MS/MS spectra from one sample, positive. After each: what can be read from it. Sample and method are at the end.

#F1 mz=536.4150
(501.376,100) [C28H53O7+ (H2O + NH3 lost)] (427.342,30) [C25H47O5+] (353.308,21) (409.329,19) [C25H45O4+] (483.364,13) (335.294,10) (95.087,4) (83.088,3) (153.129,3) (307.299,3)
Result: C28H58NO8+; most likely C28H54O8 as [M+NH4]+. No structure assigned. Class: Glycerolipids. (p = 0.96). Eluted at 7.9 min.
Possible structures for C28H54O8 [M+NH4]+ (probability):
- O=C(CCCCCCCCCCCCCCCCCCCCC(=O)OCC(O)CO)OCC(O)CO (in silico), p=15%
- O=C(CCCCCCCCCCCCCCCCCCCCC(=O)OC(CO)CO)OC(CO)CO (in silico), p=5%
- CC(C)CCCCCCCCCCCCCCCC(CC(=O)OCC(O)CO)C(=O)OCC(O)CO, p=5%
- not listed, p=75%

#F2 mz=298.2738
(95.086,100) [C7H11+] (81.071,77) [C6H9+] (69.071,54) [C5H9+] (55.056,52) (83.086,48) [C6H11+] (67.056,41) [C5H7+] (93.071,40) [C7H9+] (109.102,38) [C8H13+] (97.101,36) [C7H13+] (245.225,27) [C18H29+ (2 H2O + NH3 lost)]
Result: Ion formula C18H36NO2+; adduct and structure open. (p = 1.00). Eluted at 7.3 min.

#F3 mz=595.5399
(298.274,100) [C18H36NO2+] (280.264,78) [C18H34NO+] (263.237,40) [C18H31O+] (281.250,39) [C18H33O2+] (245.227,28) [C18H29+] (172.135,18) (81.071,9) [C6H9+] (109.101,9) [C8H13+] (97.101,8) [C7H13+] (156.135,8)
Result: Ion formula C36H71N2O4+; adduct and structure open. (p = 0.99). Eluted at 7.5 min.

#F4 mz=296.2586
(95.085,100) [C7H11+] (81.070,94) [C6H9+] (279.229,67) (67.055,63) [C5H7+] (109.101,36) [C8H13+] (79.054,30) [C6H7+] (111.080,21) [C7H11O+] (107.084,21) (296.257,20) [C18H34NO2+ (precursor)] (121.100,19) [C9H13+]
Result: Ion formula C18H34NO2+; adduct and structure open. (p = 1.00). Eluted at 6.8 min.

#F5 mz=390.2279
(133.064,100) [C9H9O+] (107.050,52) [C7H7O+] (147.080,30) [C10H11O+] (373.185,30) (163.075,29) [C10H11O2+] (105.070,27) [C8H9+] (121.066,17) [C8H9O+] (181.088,15) [C10H13O3+] (173.083,14) (145.063,10)
Result: Ion formula C22H32NO5+; adduct and structure open. (p = 0.99). Eluted at 6.9 min.

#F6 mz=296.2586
(93.070,100) [C7H9+] (95.086,78) [C7H11+] (79.056,77) [C6H7+] (121.101,75) [C9H13+] (81.070,71) [C6H9+] (233.224,67) (107.085,56) [C8H11+] (135.117,56) [C10H15+] (67.056,55) (149.130,34)
Result: Ion formula C18H34NO2+; adduct and structure open. (p = 0.98). Eluted at 7.5 min.

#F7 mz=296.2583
(81.071,100) [C6H9+] (169.122,99) [C10H17O2+] (279.231,89) [C18H31O2+ (NH3 lost)] (95.086,82) [C7H11+] (67.056,72) (57.072,65) (93.070,60) [C7H9+] (127.111,59) [C8H15O+] (135.117,55) [C10H15+] (121.101,49) [C9H13+]
Result: Ion formula C18H34NO2+; adduct and structure open. (p = 1.00). Eluted at 7.3 min.

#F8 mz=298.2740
(95.086,100) [C7H11+] (81.070,84) [C6H9+] (69.072,61) (67.055,58) [C5H7+] (109.101,43) [C8H13+] (83.086,42) [C6H11+] (55.056,40) (97.102,37) [C7H13+] (263.236,31) [C18H31O+ (H2O + NH3 lost)] (79.055,29) [C6H7+]
Result: Ion formula C18H36NO2+; adduct and structure open. (p = 1.00). Eluted at 7.4 min.

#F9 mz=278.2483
(81.070,100) [C6H9+] (95.086,77) [C7H11+] (67.056,76) (261.221,63) [C18H29O+ (NH3 lost)] (109.101,47) [C8H13+] (79.055,36) [C6H7+] (93.070,32) [C7H9+] (107.086,26) [C8H11+] (243.208,25) (135.118,22) [C10H15+]
Result: Ion formula C18H32NO+; adduct and structure open. Class: Fatty Acyls. (p = 0.98). Eluted at 8.0 min.

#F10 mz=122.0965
(122.096,100) [C8H12N+ (precursor)] (106.066,30) [C7H8N+ (CH4 lost)] (77.040,28) [C6H5+ (C2H7N lost)] (79.055,27) [C6H7+ (C2H5N lost)] (107.073,12) (120.081,7) (53.042,5) (94.066,4) [C6H8N+ (C2H4 lost)] (78.038,4) (66.051,4)
Result: C8H12N+; most likely C8H11N as [M+H]+. No structure assigned. Class: Pyridines and derivatives. (p = 0.99). Eluted at 7.2 min.
Possible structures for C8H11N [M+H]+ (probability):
- 2,4,6-Trimethylpyridine, Cc1cc(C)nc(C)c1, p=28%
- 2,3,6-trimethylpyridine, Cc1ccc(C)c(C)n1, p=6%
- 2,3,5-Trimethylpyridine, Cc1cnc(C)c(C)c1, p=4%
- not listed, p=62%

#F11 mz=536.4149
(501.378,100) [C28H53O7+ (H2O + NH3 lost)] (409.328,33) (427.340,29) [C25H47O5+] (353.305,14) (483.367,11) [C28H51O6+ (2 H2O + NH3 lost)] (317.280,6) (335.299,5) (281.050,5) (95.086,3) (83.088,3)
Result: C28H58NO8+; most likely C28H54O8 as [M+NH4]+. No structure assigned. Class: Glycerolipids. (p = 0.97). Eluted at 8.0 min.
Possible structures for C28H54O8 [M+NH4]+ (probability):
- O=C(CCCCCCCCCCCCCCCCCCCCC(=O)OCC(O)CO)OCC(O)CO (in silico), p=15%
- O=C(CCCCCCCCCCCCCCCCCCCCC(=O)OC(CO)CO)OC(CO)CO (in silico), p=5%
- CC(C)CCCCCCCCCCCCCCCC(CC(=O)OCC(O)CO)C(=O)OCC(O)CO, p=5%
- not listed, p=75%

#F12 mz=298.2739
(81.071,100) [C6H9+] (95.087,99) [C7H11+] (109.102,70) [C8H13+] (67.056,65) (69.072,59) (245.226,53) [C18H29+ (2 H2O + NH3 lost)] (83.087,46) (55.057,44) (263.235,44) (97.103,35) [C7H13+]
Result: Ion formula C18H36NO2+; adduct and structure open. (p = 1.00). Eluted at 7.5 min.

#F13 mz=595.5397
(298.273,100) [C18H36NO2+] (280.263,93) [C18H34NO+] (263.236,64) [C18H31O+] (281.248,36) [C18H33O2+] (245.224,36) [C13H29N2O2+] (198.186,25) [C12H24NO+] (214.177,23) (207.032,13) (95.086,12) [C7H11+] (179.180,11) [C13H23+]
Result: Ion formula C36H71N2O4+; adduct and structure open. (p = 0.99). Eluted at 7.4 min.

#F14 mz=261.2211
(79.055,100) [C6H7+] (93.071,72) [C7H9+] (91.054,67) [C7H7+] (81.071,55) [C6H9+] (77.041,40) (95.086,36) [C7H11+] (121.101,32) [C9H13+] (261.221,28) [C18H29O+ (precursor)] (105.070,26) [C8H9+] (107.085,23) [C8H11+]
Result: Ion formula C18H29O+; adduct and structure open. (p = 1.00). Eluted at 8.0 min.

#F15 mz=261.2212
(93.070,100) [C7H9+] (79.054,77) [C6H7+] (261.220,56) [C18H29O+ (precursor)] (107.085,54) [C8H11+] (77.041,52) (67.057,45) (159.115,38) (135.118,38) [C10H15+] (121.103,33) [C9H13+] (243.214,31)
Result: Ion formula C18H29O+; adduct and structure open. (p = 1.00). Eluted at 8.0 min.

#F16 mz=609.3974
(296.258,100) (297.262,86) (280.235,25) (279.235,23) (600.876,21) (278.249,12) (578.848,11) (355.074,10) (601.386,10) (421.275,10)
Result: Unknown. Eluted at 7.2 min.

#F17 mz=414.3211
(271.154,100) [C14H23O5+] (121.064,60) [C8H9O+] (397.288,42) (165.091,30) [C10H13O2+] (89.060,26) (183.106,21) (71.086,16) [C5H11+] (123.116,14) (177.120,12) (133.088,11)
Result: Ion formula C23H44NO5+; adduct and structure open. (p = 1.00). Eluted at 7.7 min.

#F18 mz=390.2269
(133.065,100) [C9H9O+] (107.049,61) [C7H7O+] (163.075,46) [C10H11O2+] (105.071,40) [C8H9+] (147.081,38) [C10H11O+] (181.089,35) (373.189,31) (145.067,29) (121.063,17) (173.080,17) [C8H13O4+]
Result: Ion formula C22H32NO5+; adduct and structure open. (p = 0.99). Eluted at 7.2 min.

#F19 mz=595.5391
(280.263,100) [C18H34NO+] (263.236,24) [C18H31O+] (245.226,17) [C18H29+] (296.261,5) [C18H34NO2+] (297.260,5) [C22H33+] (298.267,5) (279.228,3) (179.178,2) (109.101,2) (147.116,2)
Result: Ion formula C36H71N2O4+; adduct and structure open. (p = 0.99). Eluted at 6.8 min.

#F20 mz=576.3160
(193.085,100) [C11H13O3+] (323.128,37) (161.060,35) [C10H9O2+] (179.070,26) [C10H11O3+] (393.168,26) (291.103,24) [C19H15O3+] (425.198,20) (280.266,14) [C18H34NO+] (457.218,12) (149.022,10) [C8H5O3+]
Result: C31H46NO9+; most likely C31H42O9 as [M+NH4]+. No structure assigned. (p = 0.98). Eluted at 7.1 min.
Possible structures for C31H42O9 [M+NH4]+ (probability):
- COc1cc(C(OC)C(COC(=O)CC(C)C)Oc2ccc(C=CCOC(=O)CC(C)C)cc2OC)ccc1O, p=13%
- not listed, p=87%

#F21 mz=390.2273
(133.064,100) [C9H9O+] (107.050,54) [C7H7O+] (163.076,51) [C10H11O2+] (181.088,40) [C10H13O3+] (105.071,34) [C8H9+] (147.082,31) [C10H11O+] (373.189,23) (165.090,14) [C10H13O2+] (173.079,14) (145.065,13) [C10H9O+]
Result: Ion formula C22H32NO5+; adduct and structure open. (p = 0.99). Eluted at 7.0 min.

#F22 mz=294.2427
(179.142,100) [C12H19O+] (277.213,30) (95.049,27) [C6H7O+] (105.069,23) (151.112,21) [C10H15O+] (165.122,20) (81.070,19) [C6H9+] (91.054,19) [C7H7+] (95.084,19) [C7H11+] (161.134,17) [C12H17+]
Result: Ion formula C18H32NO2+; adduct and structure open. (p = 0.99). Eluted at 8.0 min.

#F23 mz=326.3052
(95.086,100) [C7H11+] (291.266,98) (97.101,80) [C7H13+] (81.070,78) [C6H9+] (133.100,63) [C10H13+] (273.263,62) (83.085,60) [C6H11+] (69.071,57) [C5H9+] (67.055,53) [C5H7+] (309.277,44) [C20H37O2+ (NH3 lost)]
Result: Ion formula C20H40NO2+; adduct and structure open. (p = 1.00). Eluted at 8.0 min.

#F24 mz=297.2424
(183.138,100) [C11H19O2+] (81.071,35) [C6H9+] (251.236,32) [C17H31O+ (CH2O2 lost)] (67.057,26) (95.086,26) [C7H11+] (93.070,24) [C7H9+] (153.128,21) [C10H17O+] (121.102,17) [C9H13+] (79.056,16) [C6H7+] (233.225,15) [C17H29+ (CH2O2 + H2O lost)]
Result: Ion formula C18H33O3+; adduct and structure open. (p = 1.00). Eluted at 7.7 min.

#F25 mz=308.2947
(95.086,100) [C7H11+] (81.071,70) [C6H9+] (291.262,54) (83.087,48) [C6H11+] (67.056,48) [C5H7+] (121.101,47) [C9H13+] (69.073,42) (93.071,41) [C7H9+] (109.102,41) [C8H13+] (91.055,34) [C7H7+]
Result: Ion formula C20H38NO+; adduct and structure open. (p = 1.00). Eluted at 7.3 min.

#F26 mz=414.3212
(271.156,100) [C14H23O5+] (121.065,48) [C8H9O+] (89.060,33) (165.089,28) (71.087,27) (291.239,26) (397.268,23) (397.295,18) [C23H41O5+ (NH3 lost)] (133.086,17) (81.071,17) [C6H9+]
Result: Ion formula C23H44NO5+; adduct and structure open. (p = 1.00). Eluted at 7.8 min.

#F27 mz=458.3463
(315.181,100) [C16H27O6+] (441.322,92) [C25H45O6+ (NH3 lost)] (121.064,33) [C8H9O+] (71.086,18) [C5H11+] (133.086,18) (165.092,17) [C10H13O2+] (221.143,17) (89.061,16) (147.081,13) [C10H11O+] (291.239,11)
Result: C25H48NO6+; most likely C25H44O6 as [M+NH4]+. No structure assigned. Class: Benzene and substituted derivatives. (p = 0.96). Eluted at 7.7 min.
Possible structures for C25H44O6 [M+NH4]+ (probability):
- CCCCCCC(C)(C)c1ccc(OCCOCCOCCOCCOCCO)cc1, p=50%
- CCCCCCCCCc1ccc(OCCOCCOCCOCCOCCO)cc1, p=6%
- CCC(C)CCC(CC)c1ccc(OCCOCCOCCOCCOCCO)cc1, p=4%
- CCCCCC(C)(CC)c1ccc(OCCOCCOCCOCCOCCO)cc1, p=4%
- not listed, p=36%

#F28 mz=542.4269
(525.400,100) [C27H57O9+ (NH3 lost)] (89.060,52) [C4H9O2+] (133.087,31) [C6H13O3+] (177.108,27) (542.435,26) (243.234,25) [C15H31O2+] (199.204,21) [C13H27O+] (287.268,20) (155.180,14) [C11H23+] (320.250,11)
Result: C27H60NO9+; most likely C27H56O9 as [M+NH4]+. No structure assigned. Class: Organooxygen compounds. (p = 0.90). Eluted at 7.6 min.
Possible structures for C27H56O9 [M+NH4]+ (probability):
- CCCCCCCCCCCOCCOCCOCCOCCOCCOCCOCCOCCO, p=20%
- not listed, p=80%

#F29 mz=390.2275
(133.064,100) [C9H9O+] (107.049,53) [C7H7O+] (163.075,49) [C10H11O2+] (105.071,33) [C8H9+] (147.082,32) [C10H11O+] (145.065,25) [C10H9O+] (181.083,23) (121.064,21) [C8H9O+] (173.079,16) (373.195,14)
Result: Ion formula C22H32NO5+; adduct and structure open. (p = 0.99). Eluted at 7.1 min.

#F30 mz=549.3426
(289.189,100) [C12H25N4O4+] (120.081,94) [C8H10N+] (261.162,73) (261.197,73) [C16H25N2O+] (233.166,62) [C14H21N2O+] (436.264,44) [C31H34NO+] (521.344,44) (402.277,44) (114.127,35) [C7H16N+] (391.234,27) [C20H31N4O4+]
Result: C32H45N4O4+; most likely C32H44N4O4 as [M+H]+. No structure assigned. Class: Carboxylic acids and derivatives. (p = 0.92). Eluted at 7.7 min.

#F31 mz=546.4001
(529.373,100) [C29H53O8+ (NH3 lost)] (546.398,69) [C29H56NO8+ (precursor)] (291.235,44) (403.237,24) (89.060,22) (177.111,17) (247.209,17) (133.087,15) (165.090,14) [C10H13O2+] (335.257,13)
Result: C29H56NO8+; most likely C29H52O8 as [M+NH4]+. No structure assigned. Class: Benzene and substituted derivatives. (p = 0.97). Eluted at 7.7 min.
Possible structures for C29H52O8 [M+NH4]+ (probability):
- CCCCCCC(C)(C)c1ccc(OCCOCCOCCOCCOCCOCCOCCO)cc1, p=31%
- CCCCCCCCCc1ccc(OCCOCCOCCOCCOCCOCCOCCO)cc1, p=15%
- CCC(C)CCC(CC)c1ccc(OCCOCCOCCOCCOCCOCCOCCO)cc1, p=5%
- CC(C)CCCCCCc1ccc(OCCOCCOCCOCCOCCOCCOCCO)cc1, p=4%
- not listed, p=45%

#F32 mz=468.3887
(283.174,100) [C12H27O7+] (89.060,60) (133.087,39) (468.384,37) (451.356,20) (177.109,13) (45.036,11) (87.048,4) (101.065,3)
Result: C24H54NO7+; most likely C24H50O7 as [M+NH4]+. No structure assigned. Class: Organooxygen compounds. (p = 0.97). Eluted at 7.9 min.
Possible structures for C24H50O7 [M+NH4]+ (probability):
- Hexaethylene glycol monododecyl ether, CCCCCCCCCCCCOCCOCCOCCOCCOCCOCCO, p=45%
- CCCCCCCCCCC(C)OCCOCCOCCOCCOCCOCCO (in silico), p=4%
- CCCCCCCC(CCCC)OCCOCCOCCOCCOCCOCCO, p=3%
- not listed, p=48%

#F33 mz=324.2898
(307.264,100) [C20H35O2+ (NH3 lost)] (81.071,58) [C6H9+] (95.086,56) [C7H11+] (67.056,38) (69.072,34) (289.253,26) [C20H33O+ (H2O + NH3 lost)] (109.102,26) [C8H13+] (121.102,22) [C9H13+] (324.289,20) [C20H38NO2+ (precursor)] (135.117,19) [C10H15+]
Result: Ion formula C20H38NO2+; adduct and structure open. (p = 1.00). Eluted at 7.7 min.

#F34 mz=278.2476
(81.070,100) [C6H9+] (95.085,80) [C7H11+] (67.056,73) [C5H7+] (261.221,54) [C18H29O+ (NH3 lost)] (109.100,37) [C8H13+] (79.055,33) [C6H7+] (93.070,25) [C7H9+] (107.085,24) [C8H11+] (121.101,23) [C9H13+] (243.211,23) [C18H27+ (H2O + NH3 lost)]
Result: Ion formula C18H32NO+; adduct and structure open. Class: Fatty Acyls. (p = 0.98). Eluted at 7.9 min.

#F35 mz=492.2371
(492.237,100) [C29H34NO6+ (precursor)] (163.075,45) [C10H11O2+] (133.065,33) [C9H9O+] (189.092,29) [C12H13O2+] (107.051,28) (145.064,25) [C10H9O+] (325.154,25) (105.070,19) [C8H9+] (195.037,12) (91.053,10)
Result: Ion formula C29H34NO6+; adduct and structure open. (p = 0.99). Eluted at 7.2 min.

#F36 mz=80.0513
(80.049,100) [C5H6N+ (precursor)] (53.040,32) [C4H5+ (HCN lost)] (78.033,12) (51.024,10) (50.017,6) (52.021,1) (52.033,1)
Result: Ion formula C5H6N+; adduct and structure open. Class: Pyridines and derivatives. (p = 0.91). Eluted at 7.2 min.

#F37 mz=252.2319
(81.070,100) [C6H9+] (95.085,90) [C7H11+] (147.115,51) (133.100,50) (67.055,48) [C5H7+] (69.070,48) [C5H9+] (73.028,46) (55.055,46) [C4H7+] (79.055,40) [C6H7+] (217.192,37)
Result: Ion formula C16H30NO+; adduct and structure open. (p = 0.94). Eluted at 7.6 min.

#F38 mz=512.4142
(327.202,100) [C14H31O8+] (512.416,56) [C26H58NO8+ (precursor)] (133.085,35) [C6H13O3+] (89.060,35) [C4H9O2+] (283.175,13) [C12H27O7+] (495.382,11) (177.110,9) (45.036,6) (299.195,3) (221.138,3)
Result: C26H58NO8+; most likely C26H54O8 as [M+NH4]+. No structure assigned. Class: Organooxygen compounds. (p = 0.97). Eluted at 7.9 min.
Possible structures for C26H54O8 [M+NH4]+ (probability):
- Dodecylheptaglycol, CCCCCCCCCCCCOCCOCCOCCOCCOCCOCCOCCO, p=18%
- CCCCCCCCCCC(C)OCCOCCOCCOCCOCCOCCOCCO (in silico), p=7%
- CCCCCCCC(CCCC)OCCOCCOCCOCCOCCOCCOCCO, p=6%
- not listed, p=69%

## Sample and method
Source given for the study: unidentified soil organisms
Instrument: TripleTOF 5600
Method: positive mode, TripleTOF 5600
Material: soil
Title: Nitrogen deposition soil samples
